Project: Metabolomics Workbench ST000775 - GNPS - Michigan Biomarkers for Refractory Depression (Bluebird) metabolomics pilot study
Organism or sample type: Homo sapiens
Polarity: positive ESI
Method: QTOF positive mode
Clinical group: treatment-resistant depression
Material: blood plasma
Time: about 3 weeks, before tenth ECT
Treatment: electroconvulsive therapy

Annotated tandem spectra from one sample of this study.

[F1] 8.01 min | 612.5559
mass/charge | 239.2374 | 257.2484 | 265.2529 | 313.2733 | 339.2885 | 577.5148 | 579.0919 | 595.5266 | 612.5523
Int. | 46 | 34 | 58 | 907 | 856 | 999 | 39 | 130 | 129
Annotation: Head-group and chain ions give diacylglycerol: DG 16:0_18:1, C37H70O5, [M+NH4]+.
Annotated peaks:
612.5523 = C37H74NO5+ precursor
595.5266 = C37H71O5+ (loss of NH3)
339.2885 = C21H39O3+
313.2733 = C19H37O3+
265.2529 = C18H33O+
239.2374 = C16H31O+

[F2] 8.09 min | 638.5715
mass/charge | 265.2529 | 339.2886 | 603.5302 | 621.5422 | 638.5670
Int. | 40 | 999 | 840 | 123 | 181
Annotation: Fragments are those of a diacylglycerol. Mass fits DG 18:1_18:1, C39H72O5, as [M+NH4]+.
Annotated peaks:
638.5670 = C39H76NO5+ precursor
621.5422 = C39H73O5+ (loss of NH3)
339.2886 = C21H39O3+
265.2529 = C18H33O+

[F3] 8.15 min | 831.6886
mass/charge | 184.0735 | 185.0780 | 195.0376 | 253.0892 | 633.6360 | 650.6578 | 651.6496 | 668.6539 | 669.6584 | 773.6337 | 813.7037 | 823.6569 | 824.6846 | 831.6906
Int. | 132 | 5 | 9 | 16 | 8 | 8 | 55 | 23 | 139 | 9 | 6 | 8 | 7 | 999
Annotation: Not annotated.

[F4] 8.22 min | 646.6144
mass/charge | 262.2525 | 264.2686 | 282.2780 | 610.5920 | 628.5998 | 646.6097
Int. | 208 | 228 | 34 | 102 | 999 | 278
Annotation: The ion is C42H80NO3+. Class: Sphingolipids.
Annotated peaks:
646.6097 = C42H80NO3+ precursor
628.5998 = C42H78NO2+ (loss of H2O)
610.5920 = C42H76NO+ (loss of 2 H2O)
264.2686 = C18H34N+
262.2525 = C18H32N+

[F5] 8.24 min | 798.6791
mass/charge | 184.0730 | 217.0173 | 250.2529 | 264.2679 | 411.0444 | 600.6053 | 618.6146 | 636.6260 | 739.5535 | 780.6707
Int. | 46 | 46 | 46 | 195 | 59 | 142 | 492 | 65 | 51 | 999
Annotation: C47H92NO8+; most likely C47H91NO8 as [M+H]+. No structure assigned. Class: Sphingolipids.
Annotated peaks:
780.6707 = C47H90NO7+ (loss of H2O)
636.6260 = C41H82NO3+
600.6053 = C41H78NO+
264.2679 = C18H34N+
250.2529 = C17H32N+

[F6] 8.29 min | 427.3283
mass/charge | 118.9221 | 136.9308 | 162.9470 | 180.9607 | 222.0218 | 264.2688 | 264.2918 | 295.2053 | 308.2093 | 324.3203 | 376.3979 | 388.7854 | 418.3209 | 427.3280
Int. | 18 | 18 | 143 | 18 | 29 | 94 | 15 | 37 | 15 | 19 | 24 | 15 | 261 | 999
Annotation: No annotation.

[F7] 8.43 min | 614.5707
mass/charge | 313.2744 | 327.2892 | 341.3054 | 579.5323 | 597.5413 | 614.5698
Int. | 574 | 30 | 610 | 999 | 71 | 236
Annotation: DG 16:0_18:0, C37H72O5, [M+NH4]+; diacylglycerol by its class-specific fragments. The spectrum gives chain length, not branching or attachment site.
Annotated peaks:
614.5698 = C37H76NO5+ precursor
579.5323 = C37H71O4+ (loss of H2O + NH3)
341.3054 = C21H41O3+
313.2744 = C19H37O3+

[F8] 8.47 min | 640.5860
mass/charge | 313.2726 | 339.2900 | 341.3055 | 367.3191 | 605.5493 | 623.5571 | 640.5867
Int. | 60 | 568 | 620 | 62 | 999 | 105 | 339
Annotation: Lipid: DG 18:0_18:1 (C39H74O5, [M+NH4]+).
Annotated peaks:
640.5867 = C39H78NO5+ precursor
605.5493 = C39H73O4+ (loss of H2O + NH3)
367.3191 = C23H43O3+
341.3055 = C21H41O3+
339.2900 = C21H39O3+
313.2726 = C19H37O3+

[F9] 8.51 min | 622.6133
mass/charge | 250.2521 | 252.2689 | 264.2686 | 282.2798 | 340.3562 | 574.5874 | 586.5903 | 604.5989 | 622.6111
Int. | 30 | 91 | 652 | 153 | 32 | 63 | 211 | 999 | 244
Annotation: Fragments are those of a ceramide. Mass fits Cer 18:1;O2/22:0, C40H79NO3, as [M+H]+. Double-bond positions are not determined.
Annotated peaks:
622.6111 = C40H80NO3+ precursor
586.5903 = C40H76NO+ (loss of 2 H2O)
282.2798 = C18H36NO+
264.2686 = C18H34N+
252.2689 = C17H34N+

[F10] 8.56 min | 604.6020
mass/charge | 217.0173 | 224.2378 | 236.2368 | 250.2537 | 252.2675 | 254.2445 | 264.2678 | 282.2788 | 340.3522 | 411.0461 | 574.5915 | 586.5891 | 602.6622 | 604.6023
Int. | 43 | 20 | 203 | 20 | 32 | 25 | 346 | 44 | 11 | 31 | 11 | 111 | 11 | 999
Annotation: The ion is C40H78NO2+. Class: Sphingolipids.
Annotated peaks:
604.6023 = C40H78NO2+ precursor
586.5891 = C40H76NO+ (loss of H2O)
282.2788 = C18H36NO+
264.2678 = C18H34N+
252.2675 = C17H34N+
250.2537 = C17H32N+
236.2368 = C16H30N+
224.2378 = C15H30N+

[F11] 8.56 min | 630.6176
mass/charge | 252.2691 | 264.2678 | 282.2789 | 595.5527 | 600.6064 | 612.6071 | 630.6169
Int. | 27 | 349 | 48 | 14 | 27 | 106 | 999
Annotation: The ion is C42H80NO2+. Class: Sphingolipids.
Annotated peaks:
630.6169 = C42H80NO2+ precursor
612.6071 = C42H78NO+ (loss of H2O)
600.6064 = C41H78NO+ (loss of CH2O)
282.2789 = C18H36NO+
264.2678 = C18H34N+
252.2691 = C17H34N+

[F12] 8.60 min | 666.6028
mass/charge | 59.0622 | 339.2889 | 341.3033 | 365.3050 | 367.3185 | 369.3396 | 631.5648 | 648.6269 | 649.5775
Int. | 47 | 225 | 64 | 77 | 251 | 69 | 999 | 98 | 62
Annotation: [M+NH4]+ of DG 18:1_20:1, C41H76O5 (rule-based lipid annotation). Double-bond positions are not determined.
Annotated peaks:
649.5775 = C41H77O5+ (loss of NH3)
631.5648 = C41H75O4+ (loss of H2O + NH3)
365.3050 = C23H41O3+
341.3033 = C21H41O3+
339.2889 = C21H39O3+

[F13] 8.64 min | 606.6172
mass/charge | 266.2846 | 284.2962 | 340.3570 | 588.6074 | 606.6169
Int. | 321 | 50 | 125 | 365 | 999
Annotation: The ion is C40H80NO2+. Class: Sphingolipids.
Annotated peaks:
606.6169 = C40H80NO2+ precursor
588.6074 = C40H78NO+ (loss of H2O)
340.3570 = C22H46NO+
284.2962 = C18H38NO+
266.2846 = C18H36N+

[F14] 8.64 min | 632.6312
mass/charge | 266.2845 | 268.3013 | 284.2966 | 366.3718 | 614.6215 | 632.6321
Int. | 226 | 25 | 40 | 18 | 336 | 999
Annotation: The ion is C42H82NO2+.
Annotated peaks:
632.6321 = C42H82NO2+ precursor
614.6215 = C42H80NO+ (loss of H2O)
366.3718 = C24H48NO+
284.2966 = C18H38NO+
268.3013 = C18H38N+
266.2845 = C18H36N+

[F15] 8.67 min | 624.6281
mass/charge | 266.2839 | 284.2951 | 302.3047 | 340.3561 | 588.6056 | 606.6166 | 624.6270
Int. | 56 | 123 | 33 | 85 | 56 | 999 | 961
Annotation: [M+H]+ of Cer 40:0;O2, C40H81NO3; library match, given at the level the spectrum supports. Sum composition; the individual chains are not resolved. (ceramide).
Annotated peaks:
624.6270 = C40H82NO3+ precursor
606.6166 = C40H80NO2+ (loss of H2O)
588.6056 = C40H78NO+ (loss of 2 H2O)
340.3561 = C22H46NO+
302.3047 = C18H40NO2+
284.2951 = C18H38NO+
266.2839 = C18H36N+

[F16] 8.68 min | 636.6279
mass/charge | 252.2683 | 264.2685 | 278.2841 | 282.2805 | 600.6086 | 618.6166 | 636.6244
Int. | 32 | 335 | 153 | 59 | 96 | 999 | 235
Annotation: Lipid: Cer 41:1;O2 (C41H81NO3, [M+H]+). Only the total of carbons and double bonds is known.
Annotated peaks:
636.6244 = C41H82NO3+ precursor
618.6166 = C41H80NO2+ (loss of H2O)
600.6086 = C41H78NO+ (loss of 2 H2O)
282.2805 = C18H36NO+
278.2841 = C19H36N+
264.2685 = C18H34N+

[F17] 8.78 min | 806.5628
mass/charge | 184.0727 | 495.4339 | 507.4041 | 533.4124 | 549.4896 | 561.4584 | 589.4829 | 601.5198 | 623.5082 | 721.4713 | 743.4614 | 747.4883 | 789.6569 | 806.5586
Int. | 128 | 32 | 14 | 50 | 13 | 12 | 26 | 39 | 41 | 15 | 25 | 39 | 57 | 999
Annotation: Lipid: PC 38:6 (C46H80NO8P, [M+H]+). Only the total of carbons and double bonds is known.
Annotated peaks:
721.4713 = C40H68NO8P+•
601.5198 = C39H69O4+
589.4829 = C37H65O5+
549.4896 = C35H65O4+
533.4124 = C33H58O3P+
507.4041 = C31H55O5+
184.0727 = C5H15NO4P+

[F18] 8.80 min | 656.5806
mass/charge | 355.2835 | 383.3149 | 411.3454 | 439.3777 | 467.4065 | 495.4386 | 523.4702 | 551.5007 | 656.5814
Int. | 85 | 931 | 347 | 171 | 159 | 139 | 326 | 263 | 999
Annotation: [M+NH4]+ of TG 36:0, C39H74O6 (rule-based lipid annotation).
Annotated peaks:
656.5814 = C39H78NO6+ precursor
551.5007 = C35H67O4+
523.4702 = C33H63O4+
495.4386 = C31H59O4+
439.3777 = C27H51O4+
411.3454 = C25H47O4+
383.3149 = C23H43O4+
355.2835 = C21H39O4+

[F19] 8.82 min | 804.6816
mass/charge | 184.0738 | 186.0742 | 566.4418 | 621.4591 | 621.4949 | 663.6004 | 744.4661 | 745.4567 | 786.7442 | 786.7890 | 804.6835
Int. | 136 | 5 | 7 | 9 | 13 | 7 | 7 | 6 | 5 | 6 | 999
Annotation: Level 3: PC O-38:0 | C46H94NO7P | [M+H]+. Only the total of carbons and double bonds is known.
Annotated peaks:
804.6835 = C46H95NO7P+ precursor
184.0738 = C5H15NO4P+

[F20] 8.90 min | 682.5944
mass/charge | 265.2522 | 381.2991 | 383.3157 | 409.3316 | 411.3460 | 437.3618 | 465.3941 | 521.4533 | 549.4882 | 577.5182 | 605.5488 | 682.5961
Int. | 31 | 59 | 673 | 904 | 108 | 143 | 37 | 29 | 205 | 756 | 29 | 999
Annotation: Level 3: TG 38:1 | C41H76O6 | [M+NH4]+. Sum composition; the individual chains are not resolved.
Annotated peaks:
682.5961 = C41H80NO6+ precursor
577.5182 = C37H69O4+
549.4882 = C35H65O4+
465.3941 = C29H53O4+
437.3618 = C27H49O4+
411.3460 = C25H47O4+
409.3316 = C25H45O4+
383.3157 = C23H43O4+
381.2991 = C23H41O4+

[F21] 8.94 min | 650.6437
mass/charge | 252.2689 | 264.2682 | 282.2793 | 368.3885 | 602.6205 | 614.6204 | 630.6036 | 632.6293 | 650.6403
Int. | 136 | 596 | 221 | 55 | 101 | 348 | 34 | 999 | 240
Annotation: Lipid: Cer 18:1;O2/24:0 (C42H83NO3, [M+H]+).
Annotated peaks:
650.6403 = C42H84NO3+ precursor
614.6204 = C42H80NO+ (loss of 2 H2O)
602.6205 = C41H80NO+ (loss of CH4O2)
368.3885 = C24H50NO+
282.2793 = C18H36NO+
264.2682 = C18H34N+
252.2689 = C17H34N+

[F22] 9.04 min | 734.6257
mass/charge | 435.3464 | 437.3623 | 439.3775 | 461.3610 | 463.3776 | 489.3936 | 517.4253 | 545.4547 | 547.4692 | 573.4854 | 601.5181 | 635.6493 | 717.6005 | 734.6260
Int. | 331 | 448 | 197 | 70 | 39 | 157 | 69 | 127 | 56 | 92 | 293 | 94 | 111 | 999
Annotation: Lipid: TG 42:3 (C45H80O6, [M+NH4]+).
Annotated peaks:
734.6260 = C45H84NO6+ precursor
717.6005 = C45H81O6+ (loss of NH3)
601.5181 = C39H69O4+
573.4854 = C37H65O4+
547.4692 = C35H63O4+
545.4547 = C35H61O4+
517.4253 = C33H57O4+
489.3936 = C31H53O4+
463.3776 = C29H51O4+
461.3610 = C29H49O4+
439.3775 = C27H51O4+
437.3623 = C27H49O4+
435.3464 = C27H47O4+

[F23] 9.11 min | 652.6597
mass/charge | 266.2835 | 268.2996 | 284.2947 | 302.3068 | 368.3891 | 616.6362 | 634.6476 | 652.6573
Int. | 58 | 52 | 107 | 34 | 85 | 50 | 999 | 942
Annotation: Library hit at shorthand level: Cer 42:0;O2 | C42H85NO3 | [M+H]+. Sum composition; the individual chains are not resolved.
Annotated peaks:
652.6573 = C42H86NO3+ precursor
634.6476 = C42H84NO2+ (loss of H2O)
616.6362 = C42H82NO+ (loss of 2 H2O)
368.3891 = C24H50NO+
302.3068 = C18H40NO2+
284.2947 = C18H38NO+
268.2996 = C18H38N+
266.2835 = C18H36N+

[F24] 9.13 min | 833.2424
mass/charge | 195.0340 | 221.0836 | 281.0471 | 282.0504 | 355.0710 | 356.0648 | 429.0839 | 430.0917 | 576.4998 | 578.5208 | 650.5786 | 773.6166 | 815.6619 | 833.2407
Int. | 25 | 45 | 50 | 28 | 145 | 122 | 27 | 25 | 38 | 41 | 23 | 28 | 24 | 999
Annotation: Unassigned.

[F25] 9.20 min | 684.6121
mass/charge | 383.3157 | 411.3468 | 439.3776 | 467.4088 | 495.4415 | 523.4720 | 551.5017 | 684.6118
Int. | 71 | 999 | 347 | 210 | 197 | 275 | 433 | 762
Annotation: [M+NH4]+ of TG 38:0, C41H78O6 (rule-based lipid annotation). Only the total of carbons and double bonds is known.
Annotated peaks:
684.6118 = C41H82NO6+ precursor
551.5017 = C35H67O4+
523.4720 = C33H63O4+
495.4415 = C31H59O4+
467.4088 = C29H55O4+
439.3776 = C27H51O4+
411.3468 = C25H47O4+
383.3157 = C23H43O4+

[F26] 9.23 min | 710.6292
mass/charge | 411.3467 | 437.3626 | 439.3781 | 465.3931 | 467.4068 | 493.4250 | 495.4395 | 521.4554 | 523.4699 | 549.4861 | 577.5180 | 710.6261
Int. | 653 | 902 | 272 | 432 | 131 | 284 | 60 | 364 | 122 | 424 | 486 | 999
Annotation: [M+NH4]+ of TG 40:1, C43H80O6 (rule-based lipid annotation). Only the total of carbons and double bonds is known.
Annotated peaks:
710.6261 = C43H84NO6+ precursor
577.5180 = C37H69O4+
549.4861 = C35H65O4+
523.4699 = C33H63O4+
521.4554 = C33H61O4+
495.4395 = C31H59O4+
493.4250 = C31H57O4+
467.4068 = C29H55O4+
465.3931 = C29H53O4+
439.3781 = C27H51O4+
437.3626 = C27H49O4+
411.3467 = C25H47O4+

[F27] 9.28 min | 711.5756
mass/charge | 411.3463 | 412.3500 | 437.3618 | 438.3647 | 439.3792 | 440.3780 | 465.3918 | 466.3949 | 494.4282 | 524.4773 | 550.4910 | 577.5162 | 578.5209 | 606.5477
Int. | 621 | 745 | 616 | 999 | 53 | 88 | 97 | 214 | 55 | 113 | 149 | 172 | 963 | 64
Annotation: Unassigned.

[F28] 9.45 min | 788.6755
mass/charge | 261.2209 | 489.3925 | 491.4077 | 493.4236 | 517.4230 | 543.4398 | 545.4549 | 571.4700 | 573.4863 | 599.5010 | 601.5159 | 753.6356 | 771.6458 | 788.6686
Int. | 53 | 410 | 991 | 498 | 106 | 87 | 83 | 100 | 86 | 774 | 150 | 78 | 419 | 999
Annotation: [M+NH4]+ of TG 46:4, C49H86O6 (rule-based lipid annotation).
Annotated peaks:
788.6686 = C49H90NO6+ precursor
771.6458 = C49H87O6+ (loss of NH3)
753.6356 = C49H85O5+ (loss of H2O + NH3)
601.5159 = C39H69O4+
599.5010 = C39H67O4+
573.4863 = C37H65O4+
571.4700 = C37H63O4+
545.4549 = C35H61O4+
543.4398 = C35H59O4+
517.4230 = C33H57O4+
493.4236 = C31H57O4+
491.4077 = C31H55O4+
489.3925 = C31H53O4+
261.2209 = C18H29O+

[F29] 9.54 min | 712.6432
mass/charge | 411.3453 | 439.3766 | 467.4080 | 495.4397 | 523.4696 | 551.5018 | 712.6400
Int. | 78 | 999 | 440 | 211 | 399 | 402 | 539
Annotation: triacylglycerol; TG 40:0; C43H82O6; [M+NH4]+. Only the total of carbons and double bonds is known.
Annotated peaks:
712.6400 = C43H86NO6+ precursor
551.5018 = C35H67O4+
523.4696 = C33H63O4+
495.4397 = C31H59O4+
467.4080 = C29H55O4+
439.3766 = C27H51O4+
411.3453 = C25H47O4+

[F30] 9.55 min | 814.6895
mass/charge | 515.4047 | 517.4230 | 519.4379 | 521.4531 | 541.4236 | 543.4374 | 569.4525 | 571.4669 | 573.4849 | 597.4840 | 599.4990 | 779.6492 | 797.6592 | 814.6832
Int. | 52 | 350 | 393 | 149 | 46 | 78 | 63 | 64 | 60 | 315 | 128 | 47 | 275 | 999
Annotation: Level 3: TG 48:5 | C51H88O6 | [M+NH4]+.
Annotated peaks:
814.6832 = C51H92NO6+ precursor
573.4849 = C37H65O4+
541.4236 = C35H57O4+
519.4379 = C33H59O4+
517.4230 = C33H57O4+

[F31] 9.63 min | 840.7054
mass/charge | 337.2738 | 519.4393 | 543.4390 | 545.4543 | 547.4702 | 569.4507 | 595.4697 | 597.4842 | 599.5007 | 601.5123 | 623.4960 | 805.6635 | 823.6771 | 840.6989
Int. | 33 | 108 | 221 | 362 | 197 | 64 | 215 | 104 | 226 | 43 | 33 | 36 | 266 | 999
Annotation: [M+NH4]+ of TG 50:6, C53H90O6 (rule-based lipid annotation). Sum composition; the individual chains are not resolved.
Annotated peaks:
840.6989 = C53H94NO6+ precursor
823.6771 = C53H91O6+ (loss of NH3)
599.5007 = C39H67O4+
595.4697 = C39H63O4+
547.4702 = C35H63O4+
545.4543 = C35H61O4+
543.4390 = C35H59O4+
519.4393 = C33H59O4+
337.2738 = C21H37O3+

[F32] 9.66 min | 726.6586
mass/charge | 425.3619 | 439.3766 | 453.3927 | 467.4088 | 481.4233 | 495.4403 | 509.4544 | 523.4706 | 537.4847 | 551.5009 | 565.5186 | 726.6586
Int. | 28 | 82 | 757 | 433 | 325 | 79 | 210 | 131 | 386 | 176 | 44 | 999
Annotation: Level 3: TG 41:0 | C44H84O6 | [M+NH4]+.
Annotated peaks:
726.6586 = C44H88NO6+ precursor
565.5186 = C36H69O4+
551.5009 = C35H67O4+
537.4847 = C34H65O4+
523.4706 = C33H63O4+
509.4544 = C32H61O4+
495.4403 = C31H59O4+
481.4233 = C30H57O4+
467.4088 = C29H55O4+
453.3927 = C28H53O4+
439.3766 = C27H51O4+

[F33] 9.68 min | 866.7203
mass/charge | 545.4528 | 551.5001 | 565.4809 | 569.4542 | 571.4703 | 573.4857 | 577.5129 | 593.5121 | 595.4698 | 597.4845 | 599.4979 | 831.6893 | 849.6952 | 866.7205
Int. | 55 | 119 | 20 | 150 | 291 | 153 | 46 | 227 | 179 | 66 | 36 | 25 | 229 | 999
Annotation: triacylglycerol; TG 52:7; C55H92O6; [M+NH4]+.
Annotated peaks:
866.7205 = C55H96NO6+ precursor
849.6952 = C55H93O6+ (loss of NH3)
831.6893 = C55H91O5+ (loss of H2O + NH3)
597.4845 = C39H65O4+
595.4698 = C39H63O4+
593.5121 = C37H69O5+
573.4857 = C37H65O4+
571.4703 = C37H63O4+
569.4542 = C37H61O4+
565.4809 = C35H65O5+
